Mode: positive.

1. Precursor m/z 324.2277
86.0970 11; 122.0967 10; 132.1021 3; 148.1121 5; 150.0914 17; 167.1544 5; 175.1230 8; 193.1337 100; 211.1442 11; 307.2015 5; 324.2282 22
Ion formula probably C17H30N3O3+. Confidence 0.77. Retention time: 3.9 min.
Assigned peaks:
86.0970 C5H12N+
122.0967 C8H12N+
148.1121 C10H14N+
150.0914 C9H12NO+
167.1544 C10H19N2+
175.1230 C11H15N2+
193.1337 C11H17N2O+
211.1442 C11H19N2O2+
307.2015 C17H27N2O3+
324.2282 precursor

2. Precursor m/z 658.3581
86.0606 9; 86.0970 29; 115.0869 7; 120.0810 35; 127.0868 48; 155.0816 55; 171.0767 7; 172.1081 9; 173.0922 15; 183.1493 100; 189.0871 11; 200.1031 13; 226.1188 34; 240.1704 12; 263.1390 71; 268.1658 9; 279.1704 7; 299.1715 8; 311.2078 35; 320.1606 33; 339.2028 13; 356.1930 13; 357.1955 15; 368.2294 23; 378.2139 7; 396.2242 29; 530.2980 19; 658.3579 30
C32H48N7O8+; most likely C32H47N7O8 as [M+H]+. No structure assigned. Class: Polypeptides. Confidence 0.99. Retention time: 3.5 min.
Assigned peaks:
86.0606 C4H8NO+
86.0970 C5H12N+
115.0869 C5H11N2O+
120.0810 C8H10N+
127.0868 C6H11N2O+
155.0816 C7H11N2O2+
171.0767 C7H11N2O3+
172.1081 C7H14N3O2+
173.0922 C7H13N2O3+
183.1493 C10H19N2O+
189.0871 C7H13N2O4+
200.1031 C8H14N3O3+
226.1188 C10H16N3O3+
240.1704 C12H22N3O2+
263.1390 C14H19N2O3+
268.1658 C13H22N3O3+
279.1704 C15H23N2O3+
320.1606 C16H22N3O4+
356.1930 C15H26N5O5+
357.1955 C24H25N2O+
396.2242 C18H30N5O5+
530.2980 C27H40N5O6+
658.3579 precursor

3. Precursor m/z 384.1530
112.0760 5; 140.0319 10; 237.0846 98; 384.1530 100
C18H23N3NaO5+; most likely C18H23N3O5 as [M+Na]+. No structure assigned. Confidence 0.98. Retention time: 3.7 min.
Assigned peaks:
112.0760 C6H10NO+
140.0319 C4H7NNaO3+
237.0846 C9H14N2NaO4+
384.1530 precursor

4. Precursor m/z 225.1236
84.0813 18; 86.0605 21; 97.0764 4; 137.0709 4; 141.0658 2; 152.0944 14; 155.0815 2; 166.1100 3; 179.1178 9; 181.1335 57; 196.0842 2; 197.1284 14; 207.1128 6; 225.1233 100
C11H17N2O3+; most likely C11H16N2O3 as [M+H]+. No structure assigned. Confidence 0.82. Retention time: 3.9 min.
Assigned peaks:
84.0813 C5H10N+
86.0605 C4H8NO+
97.0764 C5H9N2+
137.0709 C7H9N2O+
141.0658 C6H9N2O2+
152.0944 C8H12N2O+•
179.1178 C10H15N2O+
181.1335 C10H17N2O+
197.1284 C10H17N2O2+
207.1128 C11H15N2O2+
225.1233 precursor

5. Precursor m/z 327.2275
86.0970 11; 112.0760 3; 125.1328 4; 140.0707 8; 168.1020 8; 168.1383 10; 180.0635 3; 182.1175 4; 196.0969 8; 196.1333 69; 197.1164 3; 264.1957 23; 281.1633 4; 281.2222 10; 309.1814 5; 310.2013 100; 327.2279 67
C17H31N2O4+; most likely C17H30N2O4 as [M+H]+. No structure assigned. Class: Carboxylic acids and derivatives. Confidence 0.85. Retention time: 4.1 min.
Assigned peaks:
86.0970 C5H12N+
125.1328 C9H17+
140.0707 C7H10NO2+
168.1020 C9H14NO2+
168.1383 C10H18NO+
196.0969 C10H14NO3+
196.1333 C11H18NO2+
264.1957 C16H26NO2+
281.2222 C16H29N2O2+
310.2013 C17H28NO4+
327.2279 precursor

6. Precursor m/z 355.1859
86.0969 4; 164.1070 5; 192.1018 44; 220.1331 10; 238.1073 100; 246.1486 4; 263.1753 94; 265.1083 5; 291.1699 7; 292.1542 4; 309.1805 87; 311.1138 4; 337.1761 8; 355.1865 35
C17H27N2O6+; most likely C17H26N2O6 as [M+H]+. No structure assigned. Class: Carboxylic acids and derivatives. Confidence 0.85. Retention time: 4.0 min.
Assigned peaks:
86.0969 C5H12N+
164.1070 C10H14NO+
192.1018 C11H14NO2+
220.1331 C13H18NO2+
238.1073 C12H16NO4+
246.1486 C15H20NO2+
263.1753 C15H23N2O2+
265.1083 C14H17O5+
291.1699 C16H23N2O3+
292.1542 C16H22NO4+
309.1805 C16H25N2O4+
337.1761 C17H25N2O5+
355.1865 precursor

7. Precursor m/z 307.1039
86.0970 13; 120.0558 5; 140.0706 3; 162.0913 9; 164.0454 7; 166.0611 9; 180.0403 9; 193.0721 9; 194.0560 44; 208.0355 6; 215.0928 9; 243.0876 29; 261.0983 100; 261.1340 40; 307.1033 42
C13H15N4O5+; most likely C13H14N4O5 as [M+H]+. No structure assigned. Class: Carboxylic acids and derivatives. Confidence 0.98. Retention time: 3.6 min.
Assigned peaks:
120.0558 C6H6N3+
162.0913 C10H12NO+
164.0454 C7H6N3O2+
166.0611 C7H8N3O2+
180.0403 C7H6N3O3+
193.0721 C8H9N4O2+
194.0560 C8H8N3O3+
208.0355 C8H6N3O4+
215.0928 C11H11N4O+
243.0876 C12H11N4O2+
261.0983 C12H13N4O3+
307.1033 precursor

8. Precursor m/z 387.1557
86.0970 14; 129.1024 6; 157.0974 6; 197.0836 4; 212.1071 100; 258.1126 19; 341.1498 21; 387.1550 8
C20H23N2O6+; most likely C20H22N2O6 as [M+H]+. No structure assigned. Confidence 0.79. Retention time: 4.2 min.
Chance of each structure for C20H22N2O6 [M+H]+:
45% Cc1ccc(C(=O)c2ccc(CC(=O)NC(CCC(=O)O)C(=O)O)n2C)cc1
55% other
Assigned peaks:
86.0970 C5H12N+
129.1024 C6H13N2O+
157.0974 C7H13N2O2+
212.1071 C14H14NO+
258.1126 C15H16NO3+
341.1498 C19H21N2O4+
387.1550 precursor

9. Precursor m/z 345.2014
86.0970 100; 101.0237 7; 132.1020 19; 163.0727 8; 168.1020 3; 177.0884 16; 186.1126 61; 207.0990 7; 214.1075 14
C16H29N2O6+; most likely C16H28N2O6 as [M+H]+. No structure assigned. Class: Carboxylic acids and derivatives. Confidence 0.99. Retention time: 4.3 min.
Assigned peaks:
86.0970 C5H12N+
101.0237 C4H5O3+
132.1020 C6H14NO2+
186.1126 C9H16NO3+
214.1075 C10H16NO4+

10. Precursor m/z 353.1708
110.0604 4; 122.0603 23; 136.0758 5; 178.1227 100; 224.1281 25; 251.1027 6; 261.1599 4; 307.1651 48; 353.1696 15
C17H25N2O6+; most likely C17H24N2O6 as [M+H]+. No structure assigned. Class: Carboxylic acids and derivatives. Confidence 0.71. Retention time: 3.9 min.
Assigned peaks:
110.0604 C6H8NO+
122.0603 C7H8NO+
136.0758 C8H10NO+
178.1227 C11H16NO+
224.1281 C12H18NO3+
251.1027 C12H15N2O4+
307.1651 C16H23N2O4+
353.1696 precursor

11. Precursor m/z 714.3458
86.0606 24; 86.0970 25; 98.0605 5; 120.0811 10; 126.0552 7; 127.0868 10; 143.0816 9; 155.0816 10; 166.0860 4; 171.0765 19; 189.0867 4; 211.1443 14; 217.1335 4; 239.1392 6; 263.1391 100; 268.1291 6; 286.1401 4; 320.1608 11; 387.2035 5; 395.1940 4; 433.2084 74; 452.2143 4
C34H48N7O10+; most likely C34H47N7O10 as [M+H]+. No structure assigned. Class: Polypeptides. Confidence 0.96. Retention time: 4.1 min.
Assigned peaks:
86.0606 C4H8NO+
86.0970 C5H12N+
98.0605 C5H8NO+
120.0811 C8H10N+
126.0552 C6H8NO2+
127.0868 C6H11N2O+
143.0816 C6H11N2O2+
155.0816 C7H11N2O2+
171.0765 C7H11N2O3+
211.1443 C11H19N2O2+
217.1335 C13H17N2O+
239.1392 C12H19N2O3+
263.1391 C14H19N2O3+
268.1291 C12H18N3O4+
387.2035 C20H27N4O4+
452.2143 C20H30N5O7+

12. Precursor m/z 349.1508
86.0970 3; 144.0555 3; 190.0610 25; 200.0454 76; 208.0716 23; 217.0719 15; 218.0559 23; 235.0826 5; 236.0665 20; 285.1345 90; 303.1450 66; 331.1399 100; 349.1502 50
Ion formula probably C16H21N4O5+. Confidence 0.51. Retention time: 4.0 min.
Assigned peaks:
190.0610 C9H8N3O2+
200.0454 C10H6N3O2+
208.0716 C9H10N3O3+
217.0719 C10H9N4O2+
218.0559 C10H8N3O3+
235.0826 C10H11N4O3+
236.0665 C10H10N3O4+
285.1345 C15H17N4O2+
303.1450 C15H19N4O3+
331.1399 C16H19N4O4+
349.1502 precursor

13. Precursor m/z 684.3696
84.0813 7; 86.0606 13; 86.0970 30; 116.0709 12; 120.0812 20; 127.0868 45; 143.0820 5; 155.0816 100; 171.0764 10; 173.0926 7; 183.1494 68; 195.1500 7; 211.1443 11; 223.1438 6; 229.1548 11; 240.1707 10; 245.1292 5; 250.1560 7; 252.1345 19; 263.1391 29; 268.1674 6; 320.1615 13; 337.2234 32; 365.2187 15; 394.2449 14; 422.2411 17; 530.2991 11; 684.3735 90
C34H50N7O8+; most likely C34H49N7O8 as [M+H]+. No structure assigned. Class: Polypeptides. Confidence 0.97. Retention time: 3.6 min.
Chance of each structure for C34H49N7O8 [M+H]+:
6% CC(C)CC(NC(=O)C1CCCN1C(=O)CNC(=O)C1CCCN1)C(=O)NCC(=O)N1CCCC1C(=O)NC(Cc1ccccc1)C(=O)O (in silico)
6% CCC(C)C(NC(=O)C1CCCN1C(=O)CNC(=O)C1CCCN1)C(=O)NCC(=O)N1CCCC1C(=O)NC(Cc1ccccc1)C(=O)O (in silico)
88% other
Assigned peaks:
84.0813 C5H10N+
86.0606 C4H8NO+
86.0970 C5H12N+
116.0709 C5H10NO2+
120.0812 C8H10N+
127.0868 C6H11N2O+
143.0820 C6H11N2O2+
155.0816 C7H11N2O2+
171.0764 C7H11N2O3+
173.0926 C7H13N2O3+
183.1494 C10H19N2O+
195.1500 C11H19N2O+
211.1443 C11H19N2O2+
223.1438 C12H19N2O2+
229.1548 C11H21N2O3+
240.1707 C12H22N3O2+
245.1292 C14H17N2O2+
250.1560 C13H20N3O2+
252.1345 C12H18N3O3+
263.1391 C14H19N2O3+
422.2411 C20H32N5O5+
684.3735 precursor

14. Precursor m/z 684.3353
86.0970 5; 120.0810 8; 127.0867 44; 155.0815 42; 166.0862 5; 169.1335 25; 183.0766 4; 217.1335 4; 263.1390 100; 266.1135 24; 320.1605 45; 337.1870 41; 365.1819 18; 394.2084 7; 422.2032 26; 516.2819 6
C33H46N7O9+; most likely C33H45N7O9 as [M+H]+. No structure assigned. Class: Carboxylic acids and derivatives. Confidence 0.98. Retention time: 4.0 min.
Assigned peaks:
86.0970 C5H12N+
120.0810 C8H10N+
127.0867 C6H11N2O+
155.0815 C7H11N2O2+
166.0862 C9H12NO2+
169.1335 C9H17N2O+
217.1335 C13H17N2O+
263.1390 C14H19N2O3+
266.1135 C12H16N3O4+
320.1605 C16H22N3O4+
422.2032 C19H28N5O6+
516.2819 C26H38N5O6+

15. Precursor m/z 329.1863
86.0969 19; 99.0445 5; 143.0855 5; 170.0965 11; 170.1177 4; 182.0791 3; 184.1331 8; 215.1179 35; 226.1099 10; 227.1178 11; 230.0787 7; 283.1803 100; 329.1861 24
C19H25N2O3+; most likely C19H24N2O3 as [M+H]+. No structure assigned. Confidence 0.77. Retention time: 4.1 min.
Assigned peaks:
86.0969 C5H12N+
99.0445 C5H7O2+
143.0855 C11H11+
170.0965 C12H12N+
170.1177 C9H16NO2+
184.1331 C10H18NO2+
215.1179 C13H15N2O+
226.1099 C14H14N2O+•
227.1178 C14H15N2O+
283.1803 C18H23N2O+
329.1861 precursor

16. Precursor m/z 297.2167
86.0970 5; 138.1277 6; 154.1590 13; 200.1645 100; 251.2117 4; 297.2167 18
C16H29N2O3+; most likely C16H28N2O3 as [M+H]+. No structure assigned. Class: Carboxylic acids and derivatives. Confidence 0.90. Retention time: 4.0 min.
Assigned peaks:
86.0970 C5H12N+
138.1277 C9H16N+
154.1590 C10H20N+
200.1645 C11H22NO2+
297.2167 precursor

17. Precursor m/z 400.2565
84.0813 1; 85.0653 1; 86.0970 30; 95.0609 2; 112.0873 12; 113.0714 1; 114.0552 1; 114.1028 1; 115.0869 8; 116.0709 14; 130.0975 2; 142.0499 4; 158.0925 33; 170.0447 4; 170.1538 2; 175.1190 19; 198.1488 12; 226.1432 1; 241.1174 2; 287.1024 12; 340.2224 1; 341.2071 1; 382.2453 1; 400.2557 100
C18H34N5O5+; most likely C18H33N5O5 as [M+H]+. No structure assigned. Class: Carboxylic acids and derivatives. Confidence 0.93. Retention time: 3.8 min.
Assigned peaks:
86.0970 C5H12N+
95.0609 C5H7N2+
112.0873 C5H10N3+
113.0714 C5H9N2O+
114.1028 C5H12N3+
115.0869 C5H11N2O+
116.0709 C5H10NO2+
130.0975 C5H12N3O+
142.0499 C6H8NO3+
158.0925 C6H12N3O2+
170.0447 C7H8NO4+
170.1538 C10H20NO+
175.1190 C6H15N4O2+
198.1488 C11H20NO2+
226.1432 C12H20NO3+
341.2071 C17H29N2O5+
400.2557 precursor

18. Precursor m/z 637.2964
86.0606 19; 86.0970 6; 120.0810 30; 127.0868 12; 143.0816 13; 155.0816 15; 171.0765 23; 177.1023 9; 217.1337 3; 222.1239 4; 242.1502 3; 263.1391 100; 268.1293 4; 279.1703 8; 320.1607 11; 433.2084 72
C32H41N6O8+; most likely C32H40N6O8 as [M+H]+. No structure assigned. Confidence 0.92. Retention time: 3.6 min.
Chance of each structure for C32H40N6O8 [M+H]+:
16% NCC(=O)NC(Cc1ccccc1)C(=O)N1CC(O)CC1C(=O)NCC(=O)N1CCCC1C(=O)NC(Cc1ccccc1)C(=O)O (in silico)
84% other
Assigned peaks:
86.0606 C4H8NO+
86.0970 C5H12N+
120.0810 C8H10N+
127.0868 C6H11N2O+
143.0816 C6H11N2O2+
155.0816 C7H11N2O2+
171.0765 C7H11N2O3+
177.1023 C10H13N2O+
222.1239 C11H16N3O2+
263.1391 C14H19N2O3+
268.1293 C12H18N3O4+
279.1703 C15H23N2O3+
320.1607 C16H22N3O4+
433.2084 C21H29N4O6+

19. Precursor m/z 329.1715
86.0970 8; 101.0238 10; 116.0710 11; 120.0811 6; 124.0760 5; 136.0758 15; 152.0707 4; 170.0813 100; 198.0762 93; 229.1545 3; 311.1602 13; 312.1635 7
C15H25N2O6+; most likely C15H24N2O6 as [M+H]+. No structure assigned. Confidence 0.99. Retention time: 3.6 min.
Chance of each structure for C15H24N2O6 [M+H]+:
14% CCC(C)C(NC(=O)C1CCCN1C(=O)CCC(=O)O)C(=O)O (in silico)
6% CC(C)CC(NC(=O)C1CCCN1C(=O)CCC(=O)O)C(=O)O (in silico)
80% other
Assigned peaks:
86.0970 C5H12N+
101.0238 C4H5O3+
116.0710 C5H10NO2+
120.0811 C8H10N+
124.0760 C7H10NO+
136.0758 C8H10NO+
170.0813 C8H12NO3+
198.0762 C9H12NO4+
311.1602 C15H23N2O5+

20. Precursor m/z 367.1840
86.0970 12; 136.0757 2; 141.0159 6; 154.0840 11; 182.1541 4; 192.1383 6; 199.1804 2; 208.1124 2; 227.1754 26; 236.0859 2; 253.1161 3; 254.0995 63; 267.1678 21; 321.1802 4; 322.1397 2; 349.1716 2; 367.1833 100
C16H28N2NaO6+; most likely C16H28N2O6 as [M+Na]+. No structure assigned. Class: Carboxylic acids and derivatives. Confidence 0.97. Retention time: 4.3 min.
Assigned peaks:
86.0970 C5H12N+
141.0159 C4H6NaO4+
154.0840 C6H13NNaO2+
182.1541 C11H20NO+
192.1383 C12H18NO+
227.1754 C12H23N2O2+
253.1161 C10H18N2NaO4+
254.0995 C10H17NNaO5+
267.1678 C12H24N2NaO3+
367.1833 precursor

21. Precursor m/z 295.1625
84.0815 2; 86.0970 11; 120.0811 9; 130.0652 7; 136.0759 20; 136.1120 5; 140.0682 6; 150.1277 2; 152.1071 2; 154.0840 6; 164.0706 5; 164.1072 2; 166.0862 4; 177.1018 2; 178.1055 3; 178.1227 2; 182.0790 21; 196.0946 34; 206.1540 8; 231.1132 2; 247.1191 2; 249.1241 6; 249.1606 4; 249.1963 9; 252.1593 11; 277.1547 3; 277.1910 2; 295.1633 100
C13H24N2NaO4+; most likely C13H24N2O4 as [M+Na]+. No structure assigned. Class: Carboxylic acids and derivatives. Confidence 0.94. Retention time: 3.8 min.
Assigned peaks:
84.0815 C5H10N+
86.0970 C5H12N+
120.0811 C8H10N+
130.0652 C9H8N+
136.0759 C8H10NO+
136.1120 C9H14N+
140.0682 C5H11NNaO2+
150.1277 C10H16N+
152.1071 C9H14NO+
154.0840 C6H13NNaO2+
164.1072 C10H14NO+
166.0862 C9H12NO2+
177.1018 C10H13N2O+
178.1227 C11H16NO+
182.0790 C7H13NNaO3+
196.0946 C8H15NNaO3+
206.1540 C13H20NO+
295.1633 precursor

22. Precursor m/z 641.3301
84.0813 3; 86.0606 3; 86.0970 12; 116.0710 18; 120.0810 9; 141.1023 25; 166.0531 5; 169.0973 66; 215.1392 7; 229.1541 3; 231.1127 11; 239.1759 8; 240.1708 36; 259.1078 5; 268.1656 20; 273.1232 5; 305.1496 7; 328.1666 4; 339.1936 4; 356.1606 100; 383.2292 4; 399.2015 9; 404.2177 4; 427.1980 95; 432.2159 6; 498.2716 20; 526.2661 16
C32H45N6O8+; most likely C32H44N6O8 as [M+H]+. No structure assigned. Confidence 0.98. Retention time: 4.2 min.
Assigned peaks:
86.0970 C5H12N+
116.0710 C5H10NO2+
120.0810 C8H10N+
141.1023 C7H13N2O+
169.0973 C8H13N2O2+
215.1392 C10H19N2O3+
231.1127 C13H15N2O2+
239.1759 C13H23N2O2+
240.1708 C12H22N3O2+
259.1078 C14H15N2O3+
268.1656 C13H22N3O3+
273.1232 C15H17N2O3+
305.1496 C16H21N2O4+
356.1606 C19H22N3O4+
383.2292 C18H31N4O5+
427.1980 C22H27N4O5+
498.2716 C26H36N5O5+
526.2661 C27H36N5O6+

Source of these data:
MS platform: Q Exactive
Medium: iron-supplemented medium
Extract: PPL SPE, acidified to pH 2
Run type: medium control
Study: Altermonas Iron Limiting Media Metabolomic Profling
